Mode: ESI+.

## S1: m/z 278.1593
60.0812	91 = C3H10N+
70.0654	644 = C4H8N+
72.0810	98 = C4H10N+
73.0286	199 = C3H5O2+
84.0444	114 = C4H6NO+ (C8H18O5 lost)
84.0808	117 = C5H10N+ (C7H14O6 lost)
86.0964	200 = C5H12N+ (C7H12O6 lost)
104.0528	163
116.0706	999 = C5H10NO2+ (C7H14O4 lost)
120.0808	185 = C8H10N+ (C4H14O6 lost)
130.0864	83 = C6H12NO2+ (C6H12O4 lost)
133.0319	151
136.0758	888 = C8H10NO+ (C4H14O5 lost)
145.0734	103
150.0583	230
155.0339	142
173.0444	238
201.0396	80
214.1437	360 = C11H20NO3+ (CH2O2 + H2O lost)
216.1230	109 = C10H18NO4+ (C2H6O2 lost)
219.0498	130
232.1543	99 = C11H22NO4+ (CH2O2 lost)
234.1122	155
242.1384	277 = C12H20NO4+ (2 H2O lost)
244.1179	92 = C11H18NO5+ (CH6O lost)
260.1486	407 = C12H22NO5+ (H2O lost)
262.1058	120
262.1283	199 = C11H20NO6+ (CH4 lost)
Interpretation: Ion C12H24NO6+, likely [M+H]+ of C12H23NO6; structure open. tR 0.6 min.

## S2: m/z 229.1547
69.0701	50 = C5H9+ (C6H12N2O3 lost)
70.0654	419 = C4H8N+ (C7H13NO3 lost)
72.0810	109 = C4H10N+ (C7H11NO3 lost)
84.0808	323 = C5H10N+ (C6H11NO3 lost)
86.0964	999 = C5H12N+ (C6H9NO3 lost)
116.0706	612 = C5H10NO2+ (C6H11NO lost)
126.0914	532 = C7H12NO+ (C4H9NO2 lost)
129.1023	147 = C6H13N2O+ (C5H8O2 lost)
130.0864	80 = C6H12NO2+ (C5H9NO lost)
147.0918	41 = C9H11N2+ (C2H10O3 lost)
147.1127	48 = C6H15N2O2+ (C5H6O lost)
171.0766	46 = C7H11N2O3+ (C4H10 lost)
189.1235	54 = C8H17N2O3+ (C3H4 lost)
196.0607	96
229.1544	125 = precursor
Interpretation: Ion C11H21N2O3+, likely [M+H]+ of C11H20N2O3; structure open. Likely class: Carboxylic acids and derivatives. tR 0.6 min.
Structure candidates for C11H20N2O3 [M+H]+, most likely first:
- Leucylproline, CC(C)CC(N)C(=O)N1CCCC1C(=O)O, p=23%
- H-Ile-Pro-OH, CCC(C)C(N)C(=O)N1CCCC1C(=O)O, p=8%
- something else, p=69%

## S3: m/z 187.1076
75.0554	178 = C2H7N2O+ (C6H8O2 lost)
86.0964	999 = C5H12N+ (C3H3NO3 lost)
116.0706	54 = C5H10NO2+ (C3H5NO lost)
132.1020	566 = C6H14NO2+ (C2HNO lost)
143.1179	714 = C7H15N2O+ (CO2 lost)
Interpretation: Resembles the [M+H]+ spectrum of Gly-Ile (CCC(C)C(NC(=O)CN)C(=O)O, m/z 189.1234); the precursor differs by -H2. That gives C8H14N2O3 ([M+H]+). The formula is firmer than the structure. tR 0.6 min.

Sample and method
Organism or sample type: Mus musculus
MS platform: Q-Exactive
Preparation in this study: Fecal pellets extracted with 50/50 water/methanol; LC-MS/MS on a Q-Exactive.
This injection: genotype: LDLR knockout; latitude and longitude as deposited: 32.84 N, 117.26 W; extract: 50/50 water/methanol; cage: 4; dose: 8 weeks; setting: On counter; treatment: room air control; medium: high-fat diet; time: collection 9; material: feces
Title: Mouse Fecal Metabolites
MassIVE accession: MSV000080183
